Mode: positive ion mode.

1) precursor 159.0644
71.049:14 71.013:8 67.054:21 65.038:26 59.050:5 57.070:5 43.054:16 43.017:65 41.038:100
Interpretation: Likely formula C7H10O4 ([M+H]+, ion C7H11O4+). It comes off at 142 s.
Peak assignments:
- 41.038 = C3H5+
- 43.017 = C2H3O+
- 43.054 = C3H7+
- 57.070 = C4H9+
- 59.050 = C3H7O+
- 65.038 = C5H5+ loss of C2H6O4
- 67.054 = C5H7+ loss of C2H4O4
- 71.013 = C3H3O2+ loss of C4H8O2
- 71.049 = C4H7O+ loss of C3H4O3

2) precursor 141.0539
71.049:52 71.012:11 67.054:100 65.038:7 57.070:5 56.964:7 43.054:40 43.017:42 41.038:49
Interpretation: The ion is C7H9O3+. It comes off at 142 s.
Peak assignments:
- 41.038 = C3H5+
- 43.017 = C2H3O+ loss of C5H6O2
- 43.054 = C3H7+ loss of C4H2O3
- 57.070 = C4H9+ loss of C3O3
- 65.038 = C5H5+ loss of C2H4O3
- 67.054 = C5H7+ loss of C2H2O3
- 71.012 = C3H3O2+ loss of C4H6O
- 71.049 = C4H7O+ loss of C3H2O2

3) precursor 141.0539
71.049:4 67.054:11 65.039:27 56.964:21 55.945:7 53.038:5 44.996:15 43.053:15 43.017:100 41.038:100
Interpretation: The ion is C7H9O3+. It comes off at 142 s.
Peak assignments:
- 41.038 = C3H5+
- 43.017 = C2H3O+ loss of C5H6O2
- 43.053 = C3H7+ loss of C4H2O3
- 44.996 = CHO2+ loss of C6H8O
- 53.038 = C4H5+ loss of C3H4O3
- 65.039 = C5H5+ loss of C2H4O3
- 67.054 = C5H7+ loss of C2H2O3
- 71.049 = C4H7O+ loss of C3H2O2

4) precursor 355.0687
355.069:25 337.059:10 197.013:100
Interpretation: No confident match or formula. It comes off at 143 s.

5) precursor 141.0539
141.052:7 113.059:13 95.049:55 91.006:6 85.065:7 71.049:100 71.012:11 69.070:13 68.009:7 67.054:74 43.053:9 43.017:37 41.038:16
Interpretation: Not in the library, but it fragments like patulin (O=C1C=C2C(=CCOC2O)O1) offset by -13.9793 = +H2 -O. So [M+H]+ of C7H8O3. The link is tentative. It comes off at 143 s.
Peak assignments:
- 41.038 = C3H5+
- 43.053 = C3H7+ loss of C4H2O3
- 67.054 = C5H7+ loss of C2H2O3
- 69.070 = C5H9+ loss of C2O3
- 71.012 = C3H3O2+ loss of C4H6O
- 71.049 = C4H7O+ loss of C3H2O2
- 85.065 = C5H9O+ loss of C2O2
- 95.049 = C6H7O+ loss of CH2O2
- 113.059 = C6H9O2+ loss of CO

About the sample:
Sample origin: Phaeobacter piscinae
Acquired on: 6540 Q-TOF LC/MS
Preparation in this study: Cultures grown stagnant in IOCG medium at 25 C in 6-well plates, extracted, analysed by LC-MS/MS on an Agilent 6540 Q-TOF; five biological replicates per group.
Genotype: wild type
Time: 72 h
Genome: PRJNA266107
Strain: S26
Title: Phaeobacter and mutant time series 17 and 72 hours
